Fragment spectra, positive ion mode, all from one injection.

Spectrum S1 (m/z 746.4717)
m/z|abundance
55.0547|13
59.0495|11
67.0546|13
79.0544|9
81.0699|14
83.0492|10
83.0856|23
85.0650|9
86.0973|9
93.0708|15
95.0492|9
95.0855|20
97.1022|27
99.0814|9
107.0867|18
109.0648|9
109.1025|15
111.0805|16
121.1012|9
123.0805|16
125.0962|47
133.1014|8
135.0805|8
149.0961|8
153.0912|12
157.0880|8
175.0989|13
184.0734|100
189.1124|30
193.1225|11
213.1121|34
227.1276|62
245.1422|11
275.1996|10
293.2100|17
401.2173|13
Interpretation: [M+H]+ of PC 34:8, C42H68NO8P (rule-based lipid annotation). Eluted at 5.0 min.
Assigned peaks: m/z 55.0547 C4H7+ | m/z 59.0495 C3H7O+ | m/z 67.0546 C5H7+ | m/z 79.0544 C6H7+ | m/z 81.0699 C6H9+ | m/z 83.0492 C5H7O+ | m/z 83.0856 C6H11+ | m/z 85.0650 C5H9O+ | m/z 86.0973 C5H12N+ | m/z 93.0708 C7H9+ | m/z 95.0492 C6H7O+ | m/z 95.0855 C7H11+ | m/z 97.1022 C7H13+ | m/z 99.0814 C6H11O+ | m/z 109.0648 C7H9O+ | m/z 111.0805 C7H11O+ | m/z 133.1014 C10H13+ | m/z 135.0805 C9H11O+ | m/z 149.0961 C10H13O+ | m/z 153.0912 C9H13O2+ | m/z 175.0989 C11H13NO+• | m/z 184.0734 C5H15NO4P+ | m/z 189.1124 C9H17O4+ | m/z 193.1225 C12H17O2+ | m/z 213.1121 C11H17O4+ | m/z 227.1276 C12H19O4+ | m/z 245.1422 C15H19NO2+• | m/z 275.1996 C18H27O2+ | m/z 293.2100 C18H29O3+

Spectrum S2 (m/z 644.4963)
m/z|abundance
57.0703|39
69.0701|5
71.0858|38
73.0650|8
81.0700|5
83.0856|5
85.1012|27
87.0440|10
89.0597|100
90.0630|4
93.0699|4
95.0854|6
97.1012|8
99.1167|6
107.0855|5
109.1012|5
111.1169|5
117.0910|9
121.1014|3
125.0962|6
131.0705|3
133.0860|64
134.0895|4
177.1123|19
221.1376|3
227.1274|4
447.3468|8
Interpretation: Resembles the [M+NH4]+ spectrum of Polidocanol (CCCCCCCCCCCCOCCOCCOCCOCCOCCOCCOCCOCCOCCO, m/z 600.4681); the precursor differs by +C2H4O. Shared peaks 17, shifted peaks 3. That gives C32H66O11 ([M+NH4]+). The scaffold is a hypothesis. Eluted at 5.3 min.
Assigned peaks: m/z 57.0703 C4H9+ | m/z 69.0701 C5H9+ | m/z 71.0858 C5H11+ | m/z 73.0650 C4H9O+ | m/z 83.0856 C6H11+ | m/z 85.1012 C6H13+ | m/z 87.0440 C4H7O2+ | m/z 89.0597 C4H9O2+ | m/z 97.1012 C7H13+ | m/z 99.1167 C7H15+ | m/z 111.1169 C8H15+ | m/z 117.0910 C6H13O2+ | m/z 131.0705 C6H11O3+ | m/z 133.0860 C6H13O3+ | m/z 177.1123 C8H17O4+ | m/z 221.1376 C10H21O5+

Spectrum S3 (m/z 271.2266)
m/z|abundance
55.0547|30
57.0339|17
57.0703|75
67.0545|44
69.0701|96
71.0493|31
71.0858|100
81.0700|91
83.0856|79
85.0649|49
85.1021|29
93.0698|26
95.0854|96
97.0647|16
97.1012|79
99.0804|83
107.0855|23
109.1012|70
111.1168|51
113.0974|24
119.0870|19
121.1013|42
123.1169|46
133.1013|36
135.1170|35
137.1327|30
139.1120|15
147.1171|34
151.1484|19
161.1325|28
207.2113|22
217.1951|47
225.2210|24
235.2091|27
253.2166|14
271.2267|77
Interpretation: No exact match. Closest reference: 8-hydroxy-8-(3-octyloxiran-2-yl)octanoic acid, CCCCCCCCC1OC1C(O)CCCCCCC(=O)O ([M+H-H2O]+ 297.2424), shifted by -26.0157 (-C2H2). (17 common, 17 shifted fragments) That gives C16H31O3+. Treat the relationship as a lead only. Eluted at 5.2 min.
Assigned peaks: m/z 55.0547 C4H7+ | m/z 57.0703 C4H9+ | m/z 67.0545 C5H7+ | m/z 69.0701 C5H9+ | m/z 71.0493 C4H7O+ | m/z 71.0858 C5H11+ | m/z 81.0700 C6H9+ | m/z 83.0856 C6H11+ | m/z 85.0649 C5H9O+ | m/z 85.1021 C6H13+ | m/z 93.0698 C7H9+ | m/z 95.0854 C7H11+ | m/z 97.0647 C6H9O+ | m/z 97.1012 C7H13+ | m/z 99.0804 C6H11O+ | m/z 107.0855 C8H11+ | m/z 109.1012 C8H13+ | m/z 111.1168 C8H15+ | m/z 123.1169 C9H15+ | m/z 133.1013 C10H13+ | m/z 135.1170 C10H15+ | m/z 137.1327 C10H17+ | m/z 147.1171 C11H15+ | m/z 151.1484 C11H19+ | m/z 207.2113 C15H27+ loss of CH2O2 + H2O | m/z 217.1951 C16H25+ loss of 3 H2O | m/z 225.2210 C15H29O+ loss of CH2O2 | m/z 253.2166 C16H29O2+ loss of H2O | m/z 271.2267 precursor

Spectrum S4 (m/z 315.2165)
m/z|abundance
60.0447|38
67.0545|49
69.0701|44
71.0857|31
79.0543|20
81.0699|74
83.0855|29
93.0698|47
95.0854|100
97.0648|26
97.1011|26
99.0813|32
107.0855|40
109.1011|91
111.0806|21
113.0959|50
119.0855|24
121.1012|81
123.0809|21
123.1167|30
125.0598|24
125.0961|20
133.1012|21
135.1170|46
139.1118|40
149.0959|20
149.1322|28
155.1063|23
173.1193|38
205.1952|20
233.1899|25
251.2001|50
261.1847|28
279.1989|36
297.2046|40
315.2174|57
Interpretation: Composition C17H31O5+; not identified further. Estimated probability 1.00. Eluted at 4.5 min.
Assigned peaks: m/z 67.0545 C5H7+ | m/z 69.0701 C5H9+ | m/z 71.0857 C5H11+ | m/z 79.0543 C6H7+ | m/z 81.0699 C6H9+ | m/z 83.0855 C6H11+ | m/z 93.0698 C7H9+ | m/z 95.0854 C7H11+ | m/z 97.0648 C6H9O+ | m/z 97.1011 C7H13+ | m/z 99.0813 C6H11O+ | m/z 107.0855 C8H11+ | m/z 109.1011 C8H13+ | m/z 111.0806 C7H11O+ | m/z 113.0959 C7H13O+ | m/z 119.0855 C9H11+ | m/z 123.1167 C9H15+ | m/z 125.0598 C7H9O2+ | m/z 133.1012 C10H13+ | m/z 135.1170 C10H15+ | m/z 139.1118 C9H15O+ | m/z 149.0959 C10H13O+ | m/z 149.1322 C11H17+ | m/z 155.1063 C9H15O2+ | m/z 205.1952 C15H25+ | m/z 233.1899 C16H25O+ loss of CH6O4 | m/z 251.2001 C16H27O2+ loss of CH2O2 + H2O | m/z 261.1847 C17H25O2+ loss of 3 H2O | m/z 297.2046 C17H29O4+ loss of H2O | m/z 315.2174 precursor

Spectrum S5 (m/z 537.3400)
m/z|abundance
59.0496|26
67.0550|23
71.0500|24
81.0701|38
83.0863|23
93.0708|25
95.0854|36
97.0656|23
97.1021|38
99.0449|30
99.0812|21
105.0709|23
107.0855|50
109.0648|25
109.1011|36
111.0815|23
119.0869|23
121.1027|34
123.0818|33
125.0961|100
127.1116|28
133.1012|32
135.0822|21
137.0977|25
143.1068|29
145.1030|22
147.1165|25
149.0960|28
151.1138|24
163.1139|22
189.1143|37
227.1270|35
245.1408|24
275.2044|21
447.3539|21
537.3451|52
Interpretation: Composition C30H49O8+; not identified further. Estimated probability 0.93. Eluted at 4.7 min.
Assigned peaks: m/z 59.0496 C3H7O+ | m/z 67.0550 C5H7+ | m/z 71.0500 C4H7O+ | m/z 81.0701 C6H9+ | m/z 83.0863 C6H11+ | m/z 93.0708 C7H9+ | m/z 95.0854 C7H11+ | m/z 97.0656 C6H9O+ | m/z 97.1021 C7H13+ | m/z 99.0449 C5H7O2+ | m/z 99.0812 C6H11O+ | m/z 105.0709 C8H9+ | m/z 107.0855 C8H11+ | m/z 109.0648 C7H9O+ | m/z 109.1011 C8H13+ | m/z 111.0815 C7H11O+ | m/z 127.1116 C8H15O+ | m/z 133.1012 C10H13+ | m/z 143.1068 C8H15O2+ | m/z 147.1165 C11H15+ | m/z 149.0960 C10H13O+ | m/z 227.1270 C12H19O4+ | m/z 537.3451 precursor

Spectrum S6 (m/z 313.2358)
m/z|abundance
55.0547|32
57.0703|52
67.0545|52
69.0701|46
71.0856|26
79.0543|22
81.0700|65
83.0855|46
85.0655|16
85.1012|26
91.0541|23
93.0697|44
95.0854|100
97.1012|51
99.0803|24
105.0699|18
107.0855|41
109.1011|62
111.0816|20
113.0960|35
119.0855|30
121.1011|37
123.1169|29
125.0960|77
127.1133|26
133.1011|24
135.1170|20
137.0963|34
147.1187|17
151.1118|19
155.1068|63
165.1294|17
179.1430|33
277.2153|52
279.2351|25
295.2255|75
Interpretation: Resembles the [M+H]+ spectrum of FA 18:3;O (m/z 295.2268); the precursor differs by +H2O. (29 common, 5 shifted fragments) Ion formula C18H33O4+. Likely change: water added: a hydrated form, or a less dehydrated ion of the same compound. Treat the relationship as a lead only. Eluted at 4.9 min.
Assigned peaks: m/z 55.0547 C4H7+ | m/z 57.0703 C4H9+ | m/z 67.0545 C5H7+ | m/z 69.0701 C5H9+ | m/z 71.0856 C5H11+ | m/z 79.0543 C6H7+ | m/z 81.0700 C6H9+ | m/z 83.0855 C6H11+ | m/z 85.0655 C5H9O+ | m/z 85.1012 C6H13+ | m/z 91.0541 C7H7+ | m/z 93.0697 C7H9+ | m/z 95.0854 C7H11+ | m/z 97.1012 C7H13+ | m/z 99.0803 C6H11O+ | m/z 105.0699 C8H9+ | m/z 107.0855 C8H11+ | m/z 109.1011 C8H13+ | m/z 113.0960 C7H13O+ | m/z 119.0855 C9H11+ | m/z 123.1169 C9H15+ | m/z 133.1011 C10H13+ | m/z 135.1170 C10H15+ | m/z 137.0963 C9H13O+ | m/z 151.1118 C10H15O+ | m/z 155.1068 C9H15O2+ | m/z 179.1430 C12H19O+ | m/z 277.2153 C18H29O2+ loss of 2 H2O | m/z 295.2255 C18H31O3+ loss of H2O

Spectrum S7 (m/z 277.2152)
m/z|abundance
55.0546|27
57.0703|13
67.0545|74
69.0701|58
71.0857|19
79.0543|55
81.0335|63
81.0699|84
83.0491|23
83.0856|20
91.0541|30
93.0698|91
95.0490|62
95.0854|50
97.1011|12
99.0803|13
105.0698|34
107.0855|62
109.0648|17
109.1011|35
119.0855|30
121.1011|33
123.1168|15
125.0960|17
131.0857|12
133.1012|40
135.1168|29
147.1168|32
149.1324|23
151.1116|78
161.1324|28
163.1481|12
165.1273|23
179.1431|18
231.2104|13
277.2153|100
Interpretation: Composition C18H29O2+; not identified further. Estimated probability 1.00. Eluted at 5.2 min.
Assigned peaks: m/z 55.0546 C4H7+ | m/z 57.0703 C4H9+ | m/z 67.0545 C5H7+ | m/z 69.0701 C5H9+ | m/z 71.0857 C5H11+ | m/z 79.0543 C6H7+ | m/z 81.0335 C5H5O+ | m/z 81.0699 C6H9+ | m/z 83.0491 C5H7O+ | m/z 83.0856 C6H11+ | m/z 91.0541 C7H7+ | m/z 93.0698 C7H9+ | m/z 95.0490 C6H7O+ | m/z 95.0854 C7H11+ | m/z 97.1011 C7H13+ | m/z 99.0803 C6H11O+ | m/z 105.0698 C8H9+ | m/z 107.0855 C8H11+ | m/z 109.0648 C7H9O+ | m/z 109.1011 C8H13+ | m/z 119.0855 C9H11+ | m/z 123.1168 C9H15+ | m/z 131.0857 C10H11+ | m/z 133.1012 C10H13+ | m/z 135.1168 C10H15+ | m/z 147.1168 C11H15+ | m/z 149.1324 C11H17+ | m/z 151.1116 C10H15O+ | m/z 161.1324 C12H17+ | m/z 163.1481 C12H19+ | m/z 165.1273 C11H17O+ | m/z 179.1431 C12H19O+ loss of C6H10O | m/z 231.2104 C17H27+ loss of CH2O2 | m/z 277.2153 precursor

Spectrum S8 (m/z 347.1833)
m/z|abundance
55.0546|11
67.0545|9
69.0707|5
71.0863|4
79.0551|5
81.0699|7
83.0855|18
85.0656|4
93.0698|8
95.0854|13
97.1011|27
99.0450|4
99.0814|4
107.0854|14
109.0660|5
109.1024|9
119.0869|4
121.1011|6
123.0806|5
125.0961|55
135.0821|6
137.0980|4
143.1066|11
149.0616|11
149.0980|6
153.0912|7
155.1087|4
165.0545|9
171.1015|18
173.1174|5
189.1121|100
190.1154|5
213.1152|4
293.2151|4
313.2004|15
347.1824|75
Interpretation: Composition C18H28NaO5+; not identified further. This ion alone may not settle the call. Estimated probability 0.92. Eluted at 4.3 min.
Assigned peaks: m/z 55.0546 C4H7+ | m/z 67.0545 C5H7+ | m/z 69.0707 C5H9+ | m/z 71.0863 C5H11+ | m/z 79.0551 C6H7+ | m/z 81.0699 C6H9+ | m/z 83.0855 C6H11+ | m/z 85.0656 C5H9O+ | m/z 93.0698 C7H9+ | m/z 95.0854 C7H11+ | m/z 97.1011 C7H13+ | m/z 99.0450 C5H7O2+ | m/z 99.0814 C6H11O+ | m/z 107.0854 C8H11+ | m/z 143.1066 C8H15O2+ | m/z 153.0912 C9H13O2+ | m/z 165.0545 C9H9O3+ | m/z 171.1015 C9H15O3+ | m/z 173.1174 C9H17O3+ | m/z 189.1121 C9H17O4+ | m/z 347.1824 precursor

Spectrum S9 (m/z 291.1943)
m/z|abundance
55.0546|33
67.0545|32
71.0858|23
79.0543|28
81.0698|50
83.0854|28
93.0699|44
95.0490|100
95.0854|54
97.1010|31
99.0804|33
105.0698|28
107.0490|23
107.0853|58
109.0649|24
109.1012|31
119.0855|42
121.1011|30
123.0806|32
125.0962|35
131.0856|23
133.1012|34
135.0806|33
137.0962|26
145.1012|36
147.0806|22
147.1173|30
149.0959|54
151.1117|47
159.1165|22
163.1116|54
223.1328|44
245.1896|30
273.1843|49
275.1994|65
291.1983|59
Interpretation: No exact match. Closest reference: FA 18:3;O2 ([M+H-H2O]+ 293.2111), shifted by -2.0157 (-H2). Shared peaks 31, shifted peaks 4. That gives C18H27O3+. The link is tentative. Eluted at 4.4 min.
Assigned peaks: m/z 55.0546 C4H7+ | m/z 67.0545 C5H7+ | m/z 71.0858 C5H11+ | m/z 79.0543 C6H7+ | m/z 81.0698 C6H9+ | m/z 83.0854 C6H11+ | m/z 93.0699 C7H9+ | m/z 95.0490 C6H7O+ | m/z 95.0854 C7H11+ | m/z 97.1010 C7H13+ | m/z 99.0804 C6H11O+ | m/z 105.0698 C8H9+ | m/z 107.0490 C7H7O+ | m/z 107.0853 C8H11+ | m/z 109.0649 C7H9O+ | m/z 109.1012 C8H13+ | m/z 119.0855 C9H11+ | m/z 131.0856 C10H11+ | m/z 133.1012 C10H13+ | m/z 135.0806 C9H11O+ | m/z 137.0962 C9H13O+ | m/z 145.1012 C11H13+ | m/z 147.0806 C10H11O+ | m/z 147.1173 C11H15+ | m/z 149.0959 C10H13O+ | m/z 159.1165 C12H15+ | m/z 163.1116 C11H15O+ | m/z 223.1328 C13H19O3+ loss of C5H8 | m/z 273.1843 C18H25O2+ loss of H2O | m/z 291.1983 precursor

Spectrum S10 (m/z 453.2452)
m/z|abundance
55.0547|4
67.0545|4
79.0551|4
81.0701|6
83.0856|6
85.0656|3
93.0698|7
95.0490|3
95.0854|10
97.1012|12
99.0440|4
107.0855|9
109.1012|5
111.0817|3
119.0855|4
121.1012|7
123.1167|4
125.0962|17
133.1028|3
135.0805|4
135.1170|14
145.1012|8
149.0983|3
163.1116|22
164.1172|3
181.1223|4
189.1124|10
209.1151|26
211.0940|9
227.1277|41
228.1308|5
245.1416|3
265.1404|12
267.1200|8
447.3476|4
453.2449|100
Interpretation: Composition C22H38NaO8+; not identified further. This ion alone may not settle the call. Estimated probability 0.97. Eluted at 4.3 min.
Assigned peaks: m/z 55.0547 C4H7+ | m/z 67.0545 C5H7+ | m/z 79.0551 C6H7+ | m/z 81.0701 C6H9+ | m/z 83.0856 C6H11+ | m/z 85.0656 C5H9O+ | m/z 93.0698 C7H9+ | m/z 95.0490 C6H7O+ | m/z 95.0854 C7H11+ | m/z 97.1012 C7H13+ | m/z 99.0440 C5H7O2+ | m/z 107.0855 C8H11+ | m/z 109.1012 C8H13+ | m/z 119.0855 C9H11+ | m/z 123.1167 C9H15+ | m/z 135.0805 C9H11O+ | m/z 135.1170 C10H15+ | m/z 145.1012 C11H13+ | m/z 163.1116 C11H15O+ | m/z 181.1223 C11H17O2+ | m/z 189.1124 C9H17O4+ | m/z 209.1151 C10H18NaO3+ | m/z 211.0940 C9H16NaO4+ | m/z 227.1277 C12H19O4+ | m/z 265.1404 C13H22NaO4+ | m/z 267.1200 C12H20NaO5+ | m/z 453.2449 precursor

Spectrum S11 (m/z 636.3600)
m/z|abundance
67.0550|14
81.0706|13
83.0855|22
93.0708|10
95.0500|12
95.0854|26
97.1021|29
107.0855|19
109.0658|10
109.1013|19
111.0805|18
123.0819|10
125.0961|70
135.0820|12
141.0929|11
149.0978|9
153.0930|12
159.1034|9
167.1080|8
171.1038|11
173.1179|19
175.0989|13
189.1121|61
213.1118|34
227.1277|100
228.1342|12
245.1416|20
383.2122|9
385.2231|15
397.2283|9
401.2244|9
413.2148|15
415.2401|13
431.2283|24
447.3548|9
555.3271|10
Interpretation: C30H54NO13+; most likely C30H50O13 as [M+NH4]+. No structure assigned. Estimated probability 0.95. Eluted at 4.4 min.
Assigned peaks: m/z 67.0550 C5H7+ | m/z 81.0706 C6H9+ | m/z 83.0855 C6H11+ | m/z 93.0708 C7H9+ | m/z 95.0500 C6H7O+ | m/z 95.0854 C7H11+ | m/z 97.1021 C7H13+ | m/z 107.0855 C8H11+ | m/z 109.0658 C7H9O+ | m/z 109.1013 C8H13+ | m/z 111.0805 C7H11O+ | m/z 171.1038 C12H13N+• | m/z 173.1179 C9H17O3+ | m/z 175.0989 C11H13NO+• | m/z 189.1121 C9H17O4+ | m/z 213.1118 C11H17O4+ | m/z 227.1277 C12H19O4+ | m/z 245.1416 C15H19NO2+• | m/z 385.2231 C20H33O7+ | m/z 413.2148 C21H33O8+ | m/z 431.2283 C21H35O9+

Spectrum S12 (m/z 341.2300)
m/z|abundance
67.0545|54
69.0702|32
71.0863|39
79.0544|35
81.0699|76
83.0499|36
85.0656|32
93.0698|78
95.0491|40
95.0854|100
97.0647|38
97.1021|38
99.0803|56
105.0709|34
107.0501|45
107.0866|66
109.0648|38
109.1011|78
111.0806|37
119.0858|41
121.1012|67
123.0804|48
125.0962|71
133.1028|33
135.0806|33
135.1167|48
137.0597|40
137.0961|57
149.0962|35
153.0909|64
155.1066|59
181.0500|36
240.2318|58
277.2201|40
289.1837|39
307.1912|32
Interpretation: Ion formula probably C19H33O5+. Estimated probability 0.59. Eluted at 4.1 min.
Assigned peaks: m/z 67.0545 C5H7+ | m/z 69.0702 C5H9+ | m/z 71.0863 C5H11+ | m/z 79.0544 C6H7+ | m/z 81.0699 C6H9+ | m/z 83.0499 C5H7O+ | m/z 85.0656 C5H9O+ | m/z 93.0698 C7H9+ | m/z 95.0491 C6H7O+ | m/z 95.0854 C7H11+ | m/z 97.0647 C6H9O+ | m/z 97.1021 C7H13+ | m/z 99.0803 C6H11O+ | m/z 105.0709 C8H9+ | m/z 107.0501 C7H7O+ | m/z 107.0866 C8H11+ | m/z 109.0648 C7H9O+ | m/z 109.1011 C8H13+ | m/z 111.0806 C7H11O+ | m/z 119.0858 C9H11+ | m/z 135.0806 C9H11O+ | m/z 135.1167 C10H15+ | m/z 137.0597 C8H9O2+ | m/z 137.0961 C9H13O+ | m/z 149.0962 C10H13O+ | m/z 153.0909 C9H13O2+ | m/z 155.1066 C9H15O2+ | m/z 181.0500 C9H9O4+ | m/z 307.1912 C18H27O4+ loss of CH6O

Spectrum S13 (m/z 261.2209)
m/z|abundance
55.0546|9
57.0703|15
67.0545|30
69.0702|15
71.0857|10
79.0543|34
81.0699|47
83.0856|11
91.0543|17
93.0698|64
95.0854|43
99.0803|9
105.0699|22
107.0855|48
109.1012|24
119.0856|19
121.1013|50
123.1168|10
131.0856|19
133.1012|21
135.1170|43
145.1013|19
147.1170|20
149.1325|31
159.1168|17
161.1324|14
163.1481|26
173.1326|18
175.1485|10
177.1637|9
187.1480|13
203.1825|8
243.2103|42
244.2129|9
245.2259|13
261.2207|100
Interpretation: Composition C18H29O+; not identified further. Estimated probability 1.00. Eluted at 5.0 min.
Assigned peaks: m/z 55.0546 C4H7+ | m/z 57.0703 C4H9+ | m/z 67.0545 C5H7+ | m/z 69.0702 C5H9+ | m/z 71.0857 C5H11+ | m/z 79.0543 C6H7+ | m/z 81.0699 C6H9+ | m/z 83.0856 C6H11+ | m/z 91.0543 C7H7+ | m/z 93.0698 C7H9+ | m/z 95.0854 C7H11+ | m/z 99.0803 C6H11O+ | m/z 105.0699 C8H9+ | m/z 107.0855 C8H11+ | m/z 109.1012 C8H13+ | m/z 119.0856 C9H11+ | m/z 123.1168 C9H15+ | m/z 131.0856 C10H11+ | m/z 133.1012 C10H13+ | m/z 135.1170 C10H15+ | m/z 145.1013 C11H13+ | m/z 147.1170 C11H15+ | m/z 149.1325 C11H17+ | m/z 159.1168 C12H15+ | m/z 161.1324 C12H17+ | m/z 163.1481 C12H19+ loss of C6H10O | m/z 173.1326 C13H17+ loss of C5H12O | m/z 175.1485 C13H19+ loss of C5H10O | m/z 177.1637 C13H21+ loss of C5H8O | m/z 187.1480 C14H19+ loss of C4H10O | m/z 243.2103 C18H27+ loss of H2O | m/z 261.2207 precursor

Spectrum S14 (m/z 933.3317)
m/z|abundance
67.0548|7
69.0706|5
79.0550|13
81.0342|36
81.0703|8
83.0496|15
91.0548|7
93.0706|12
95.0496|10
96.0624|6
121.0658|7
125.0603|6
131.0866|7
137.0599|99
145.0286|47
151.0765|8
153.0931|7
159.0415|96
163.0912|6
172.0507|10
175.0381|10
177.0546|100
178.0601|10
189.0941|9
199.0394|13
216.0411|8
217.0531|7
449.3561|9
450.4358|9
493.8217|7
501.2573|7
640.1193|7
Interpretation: C50H54NaO16+; most likely C50H54O16 as [M+Na]+. No structure assigned. This ion alone may not settle the call. Estimated probability 0.91. Eluted at 4.6 min.
Assigned peaks: m/z 67.0548 C5H7+ | m/z 69.0706 C5H9+ | m/z 79.0550 C6H7+ | m/z 81.0342 C5H5O+ | m/z 81.0703 C6H9+ | m/z 83.0496 C5H7O+ | m/z 91.0548 C7H7+ | m/z 93.0706 C7H9+ | m/z 95.0496 C6H7O+ | m/z 121.0658 C8H9O+ | m/z 125.0603 C7H9O2+ | m/z 131.0866 C10H11+ | m/z 137.0599 C8H9O2+ | m/z 145.0286 C9H5O2+ | m/z 151.0765 C9H11O2+ | m/z 159.0415 C8H8NaO2+ | m/z 175.0381 C10H7O3+ | m/z 177.0546 C10H9O3+ | m/z 199.0394 C12H7O3+

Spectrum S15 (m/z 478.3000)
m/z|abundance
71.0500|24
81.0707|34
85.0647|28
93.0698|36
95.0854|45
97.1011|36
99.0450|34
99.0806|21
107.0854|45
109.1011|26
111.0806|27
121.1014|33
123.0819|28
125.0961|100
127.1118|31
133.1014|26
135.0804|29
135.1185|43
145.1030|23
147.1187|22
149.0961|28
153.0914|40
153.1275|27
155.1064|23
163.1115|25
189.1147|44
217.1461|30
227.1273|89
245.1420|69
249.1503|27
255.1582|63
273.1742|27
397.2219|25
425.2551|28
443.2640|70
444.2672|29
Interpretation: Composition C23H44NO9+; not identified further. Likely class: Glycerolipids. Estimated probability 1.00. Eluted at 4.4 min.
Assigned peaks: m/z 71.0500 C4H7O+ | m/z 81.0707 C6H9+ | m/z 85.0647 C5H9O+ | m/z 93.0698 C7H9+ | m/z 95.0854 C7H11+ | m/z 97.1011 C7H13+ | m/z 99.0450 C5H7O2+ | m/z 99.0806 C6H11O+ | m/z 107.0854 C8H11+ | m/z 109.1011 C8H13+ | m/z 111.0806 C7H11O+ | m/z 127.1118 C8H15O+ | m/z 133.1014 C10H13+ | m/z 135.0804 C9H11O+ | m/z 149.0961 C10H13O+ | m/z 153.0914 C9H13O2+ | m/z 153.1275 C10H17O+ | m/z 155.1064 C9H15O2+ | m/z 163.1115 C11H15O+ | m/z 189.1147 C12H15NO+• | m/z 217.1461 C14H19NO+• | m/z 227.1273 C12H19O4+ | m/z 245.1420 C15H19NO2+• | m/z 255.1582 C14H23O4+ | m/z 397.2219 C21H33O7+ loss of C2H11NO2 | m/z 425.2551 C23H37O7+ loss of 2 H2O + NH3 | m/z 443.2640 C23H39O8+ loss of H2O + NH3

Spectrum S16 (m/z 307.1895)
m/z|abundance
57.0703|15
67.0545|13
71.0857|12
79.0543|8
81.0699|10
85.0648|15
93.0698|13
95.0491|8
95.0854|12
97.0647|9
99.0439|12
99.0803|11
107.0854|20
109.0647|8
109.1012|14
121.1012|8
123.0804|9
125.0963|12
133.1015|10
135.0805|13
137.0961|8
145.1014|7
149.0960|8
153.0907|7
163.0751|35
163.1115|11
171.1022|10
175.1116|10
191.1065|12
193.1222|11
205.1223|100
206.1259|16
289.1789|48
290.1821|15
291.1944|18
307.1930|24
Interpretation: Composition C18H27O4+; not identified further. Estimated probability 1.00. Eluted at 4.3 min.
Assigned peaks: m/z 57.0703 C4H9+ | m/z 67.0545 C5H7+ | m/z 71.0857 C5H11+ | m/z 79.0543 C6H7+ | m/z 81.0699 C6H9+ | m/z 85.0648 C5H9O+ | m/z 93.0698 C7H9+ | m/z 95.0491 C6H7O+ | m/z 95.0854 C7H11+ | m/z 97.0647 C6H9O+ | m/z 99.0439 C5H7O2+ | m/z 99.0803 C6H11O+ | m/z 107.0854 C8H11+ | m/z 109.0647 C7H9O+ | m/z 109.1012 C8H13+ | m/z 133.1015 C10H13+ | m/z 135.0805 C9H11O+ | m/z 137.0961 C9H13O+ | m/z 145.1014 C11H13+ | m/z 149.0960 C10H13O+ | m/z 153.0907 C9H13O2+ | m/z 163.0751 C10H11O2+ | m/z 163.1115 C11H15O+ | m/z 171.1022 C9H15O3+ | m/z 175.1116 C12H15O+ | m/z 191.1065 C12H15O2+ | m/z 193.1222 C12H17O2+ | m/z 205.1223 C13H17O2+ | m/z 289.1789 C18H25O3+ loss of H2O | m/z 307.1930 precursor

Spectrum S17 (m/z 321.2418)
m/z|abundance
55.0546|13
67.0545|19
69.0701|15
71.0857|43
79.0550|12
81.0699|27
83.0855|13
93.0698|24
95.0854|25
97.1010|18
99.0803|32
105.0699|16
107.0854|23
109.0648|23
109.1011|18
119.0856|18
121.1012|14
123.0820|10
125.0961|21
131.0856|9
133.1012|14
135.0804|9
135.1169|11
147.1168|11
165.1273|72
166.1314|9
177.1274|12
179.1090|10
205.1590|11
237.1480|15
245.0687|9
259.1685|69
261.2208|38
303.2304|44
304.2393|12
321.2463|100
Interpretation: Composition C20H33O3+; not identified further. Estimated probability 1.00. Eluted at 4.8 min.
Assigned peaks: m/z 55.0546 C4H7+ | m/z 67.0545 C5H7+ | m/z 69.0701 C5H9+ | m/z 71.0857 C5H11+ | m/z 79.0550 C6H7+ | m/z 81.0699 C6H9+ | m/z 83.0855 C6H11+ | m/z 93.0698 C7H9+ | m/z 95.0854 C7H11+ | m/z 97.1010 C7H13+ | m/z 99.0803 C6H11O+ | m/z 105.0699 C8H9+ | m/z 107.0854 C8H11+ | m/z 109.0648 C7H9O+ | m/z 109.1011 C8H13+ | m/z 119.0856 C9H11+ | m/z 131.0856 C10H11+ | m/z 133.1012 C10H13+ | m/z 135.0804 C9H11O+ | m/z 135.1169 C10H15+ | m/z 147.1168 C11H15+ | m/z 165.1273 C11H17O+ | m/z 177.1274 C12H17O+ | m/z 205.1590 C14H21O+ | m/z 237.1480 C14H21O3+ loss of C6H12 | m/z 259.1685 C17H23O2+ loss of C3H10O | m/z 261.2208 C18H29O+ loss of C2H4O2 | m/z 303.2304 C20H31O2+ loss of H2O | m/z 304.2393 C20H32O2+•

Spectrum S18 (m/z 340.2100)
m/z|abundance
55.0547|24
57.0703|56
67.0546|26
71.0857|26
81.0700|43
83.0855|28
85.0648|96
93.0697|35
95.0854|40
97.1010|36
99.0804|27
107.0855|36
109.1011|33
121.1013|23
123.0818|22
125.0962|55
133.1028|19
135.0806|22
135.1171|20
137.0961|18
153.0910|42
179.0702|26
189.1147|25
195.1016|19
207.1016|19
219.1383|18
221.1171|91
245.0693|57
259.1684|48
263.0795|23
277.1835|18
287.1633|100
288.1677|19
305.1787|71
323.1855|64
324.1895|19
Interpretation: Composition C18H30NO5+; not identified further. Estimated probability 0.99. Eluted at 4.8 min.
Assigned peaks: m/z 55.0547 C4H7+ | m/z 57.0703 C4H9+ | m/z 67.0546 C5H7+ | m/z 71.0857 C5H11+ | m/z 81.0700 C6H9+ | m/z 83.0855 C6H11+ | m/z 85.0648 C5H9O+ | m/z 93.0697 C7H9+ | m/z 95.0854 C7H11+ | m/z 97.1010 C7H13+ | m/z 99.0804 C6H11O+ | m/z 107.0855 C8H11+ | m/z 109.1011 C8H13+ | m/z 135.0806 C9H11O+ | m/z 135.1171 C10H15+ | m/z 137.0961 C9H13O+ | m/z 153.0910 C9H13O2+ | m/z 179.0702 C10H11O3+ | m/z 189.1147 C12H15NO+• | m/z 195.1016 C11H15O3+ | m/z 207.1016 C12H15O3+ | m/z 219.1383 C14H19O2+ | m/z 221.1171 C13H17O3+ | m/z 259.1684 C17H23O2+ loss of CH7NO3 | m/z 287.1633 C18H23O3+ loss of 2 H2O + NH3 | m/z 323.1855 C18H27O5+ loss of NH3

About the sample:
Sample origin: Homo sapiens
Instrument: Q Exactive
Preparation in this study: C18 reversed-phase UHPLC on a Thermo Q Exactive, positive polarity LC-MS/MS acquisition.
Material: feces
Method: C18 RP-UHPLC, positive mode, Q Exactive
Data set: ONR HumanStudy
Tags: Sleep
